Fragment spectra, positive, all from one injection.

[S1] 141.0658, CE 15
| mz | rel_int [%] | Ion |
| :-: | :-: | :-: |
| 102.0588 | 19 |  |
| 123.0553 | 20 | C6H7N2O+ (H2O lost) |
| 141.0653 | 100 | C6H9N2O2+ precursor |
The ion is C6H9N2O2+. It comes off at 0.8 min.

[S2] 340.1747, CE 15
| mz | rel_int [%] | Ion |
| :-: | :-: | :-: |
| 120.0806 | 2 |  |
| 122.0362 | 10 |  |
| 128.0602 | 2 |  |
| 136.0765 | 2 |  |
| 137.0600 | 100 | C8H9O2+ |
| 138.0627 | 4 |  |
| 138.0675 | 3 |  |
| 143.0497 | 1 |  |
| 144.1049 | 2 |  |
| 147.1195 | 2 |  |
| 151.0751 | 1 |  |
| 163.0721 | 1 |  |
| 164.0706 | 8 | C9H10NO2+ (C8H16O4 lost) |
| 179.0719 | 15 | C10H11O3+ (C7H15NO3 lost) |
| 196.1327 | 1 |  |
| 246.0451 | 2 |  |
| 305.1836 | 1 |  |
| 340.1753 | 9 | C17H26NO6+ precursor |
The ion is C17H26NO6+. It comes off at 2.3 min.

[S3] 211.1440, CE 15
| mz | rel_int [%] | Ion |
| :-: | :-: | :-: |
| 100.0402 | 22 | C4H6NO2+ (C7H13N lost) |
| 114.0896 | 14 |  |
| 115.0526 | 17 |  |
| 119.0489 | 18 | C8H7O+ (C3H12N2O lost) |
| 122.0821 | 13 |  |
| 126.1294 | 15 |  |
| 136.1024 | 17 |  |
| 138.1266 | 100 | C9H16N+ (C2H3NO2 lost) |
| 139.0541 | 26 |  |
| 153.0661 | 24 | C7H9N2O2+ (C4H10 lost) |
| 154.0674 | 18 |  |
| 154.0744 | 53 |  |
| 166.1213 | 27 |  |
| 167.0713 | 18 |  |
| 183.1473 | 17 |  |
| 184.0754 | 14 |  |
| 194.1167 | 39 | C11H16NO2+ (NH3 lost) |
| 211.1428 | 82 | C11H19N2O2+ precursor |
The ion is C11H19N2O2+. It comes off at 2.8 min.
Candidates for C11H18N2O2 [M+H]+, with the chance of each: Cyclo(proline-leucine), CC(C)CC1NC(=O)C2CCCN2C1=O 0.25; none of these 0.75

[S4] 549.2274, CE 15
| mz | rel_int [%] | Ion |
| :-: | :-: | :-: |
| 106.1426 | 3 |  |
| 143.0862 | 2 |  |
| 199.0228 | 4 |  |
| 225.1634 | 2 |  |
| 281.7049 | 2 |  |
| 287.2015 | 4 |  |
| 371.1165 | 3 |  |
| 373.1972 | 100 | C20H30NaO5+ (C6H8O6 lost) |
| 373.7083 | 2 |  |
| 374.1987 | 11 |  |
| 374.2072 | 12 |  |
| 374.2264 | 2 |  |
| 375.2015 | 5 |  |
| 402.0377 | 2 |  |
| 443.5270 | 2 |  |
| 496.3716 | 4 |  |
| 528.7339 | 2 |  |
| 549.2283 | 52 | C26H38NaO11+ precursor |
C26H38NaO11+; most likely C26H38O11 as [M+Na]+. No structure assigned. It comes off at 3.4 min.
Candidates for C26H38O11 [M+Na]+, with the chance of each: CC12CCC(OC3OC(C(=O)O)C(O)C(O)C3O)CC1CCC1C2C(=O)CC2(C)C1CCC2(O)C(=O)O 0.48; CC12CC(=O)C(OC3OC(C(=O)O)C(O)C(O)C3O)CC1CCC1C2CCC2(C)C1CCC2(O)C(=O)O 0.07; none of these 0.45

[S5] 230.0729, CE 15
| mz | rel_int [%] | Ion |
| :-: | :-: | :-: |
| 117.0577 | 4 |  |
| 118.0647 | 9 | C8H8N+ (C6H5Cl lost) |
| 119.0686 | 3 |  |
| 125.0145 | 4 | C7H6Cl+ (C7H7N lost) |
| 139.0546 | 3 |  |
| 140.0484 | 3 |  |
| 140.0619 | 3 |  |
| 166.0665 | 7 | C12H8N+ (C2H5Cl lost) |
| 167.0730 | 100 |  |
| 168.0766 | 23 |  |
| 180.0810 | 8 | C13H10N+ (CH3Cl lost) |
| 193.0843 | 3 |  |
| 194.0973 | 3 |  |
| 201.0366 | 5 |  |
| 201.1739 | 3 |  |
| 203.0317 | 4 |  |
| 215.0495 | 3 |  |
| 230.0735 | 37 | C14H13ClN+ precursor |
The ion is C14H13ClN+. It comes off at 3.7 min.
Candidates for C14H14ClNO [M+H-H2O]+, with the chance of each: 3-(4-chlorophenyl)-3-pyridin-2-ylpropan-1-ol, OCCC(c1ccc(Cl)cc1)c1ccccn1 0.19; none of these 0.81

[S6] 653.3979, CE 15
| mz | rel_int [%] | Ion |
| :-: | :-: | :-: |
| 105.0704 | 4 | C8H9+ |
| 124.0416 | 6 |  |
| 126.0549 | 66 | C6H8NO2+ |
| 138.0547 | 100 | C7H8NO2+ |
| 139.0596 | 6 |  |
| 144.0657 | 5 | C6H10NO3+ |
| 145.1032 | 6 |  |
| 161.1371 | 5 |  |
| 168.0662 | 34 | C8H10NO3+ |
| 186.0760 | 25 | C8H12NO4+ |
| 187.1491 | 4 | C14H19+ |
| 191.8195 | 14 |  |
| 204.0874 | 26 | C8H14NO5+ |
| 215.1911 | 6 |  |
| 336.9982 | 5 |  |
| 414.2956 | 5 |  |
| 477.3617 | 5 |  |
| 529.6833 | 4 |  |
C34H57N2O10+; most likely C34H56N2O10 as [M+H]+. No structure assigned. Likely class: Steroids and steroid derivatives. It comes off at 6.5 min.
Candidates for C34H56N2O10 [M+H]+, with the chance of each: CC(=O)NC1C(OC2CC3CC(O)CCC3(C)C3CCC4(C)C(C(C)CCC(=O)NCC(=O)O)CCC4C23)OC(CO)C(O)C1O 0.30; CC(=O)NC1C(OC2CCC3(C)C(C2)CC(O)C2C3CCC3(C)C(C(C)CCC(=O)NCC(=O)O)CCC23)OC(CO)C(O)C1O 0.20; none of these 0.50

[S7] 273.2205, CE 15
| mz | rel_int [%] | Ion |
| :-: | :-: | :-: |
| 105.0703 | 81 | C8H9+ (C11H20O lost) |
| 107.0848 | 48 | C8H11+ (C11H18O lost) |
| 109.1007 | 44 | C8H13+ (C11H16O lost) |
| 117.0686 | 47 | C9H9+ (C10H20O lost) |
| 119.0838 | 33 |  |
| 131.0861 | 80 | C10H11+ (C9H18O lost) |
| 133.1006 | 48 | C10H13+ (C9H16O lost) |
| 145.1008 | 100 | C11H13+ (C8H16O lost) |
| 147.1162 | 95 | C11H15+ (C8H14O lost) |
| 155.0837 | 36 |  |
| 159.1170 | 89 | C12H15+ (C7H14O lost) |
| 161.1298 | 36 |  |
| 161.1347 | 97 |  |
| 173.1301 | 56 |  |
| 185.1315 | 49 | C14H17+ (C5H12O lost) |
| 187.1472 | 31 | C14H19+ (C5H10O lost) |
| 255.2088 | 68 | C19H27+ (H2O lost) |
| 256.2133 | 74 |  |
The ion is C19H29O+. It comes off at 7.1 min.

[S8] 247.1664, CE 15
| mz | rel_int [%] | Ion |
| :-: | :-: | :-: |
| 107.0636 | 5 |  |
| 116.0751 | 8 |  |
| 124.0875 | 100 | C6H10N3+ (C6H9N3 lost) |
| 125.0922 | 15 |  |
| 133.0650 | 5 |  |
| 135.0915 | 8 | C8H11N2+ (C4H8N4 lost) |
| 145.0722 | 7 |  |
| 145.0833 | 13 |  |
| 148.0864 | 16 | C8H10N3+ (C4H9N3 lost) |
| 148.0911 | 11 |  |
| 148.1139 | 6 |  |
| 160.0843 | 21 |  |
| 165.1125 | 20 | C8H13N4+ (C4H6N2 lost) |
| 187.1255 | 12 |  |
| 190.1208 | 10 |  |
| 204.1247 | 10 | C10H14N5+ (C2H5N lost) |
| 205.1204 | 8 | C9H13N6+ (C3H6 lost) |
| 207.1242 | 6 |  |
The ion is C12H19N6+. It comes off at 13.2 min.

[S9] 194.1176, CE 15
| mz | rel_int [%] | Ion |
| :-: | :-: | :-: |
| 107.0498 | 100 | C7H7O+ (C4H9NO lost) |
| 125.9711 | 33 |  |
| 135.0434 | 58 | C8H7O2+ (C3H9N lost) |
| 146.0847 | 77 |  |
| 149.1561 | 22 |  |
| 150.1051 | 33 |  |
| 176.1098 | 22 |  |
The ion is C11H16NO2+. It comes off at 13.4 min.

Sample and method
Acquired on: Waters SYNAPT G2-S
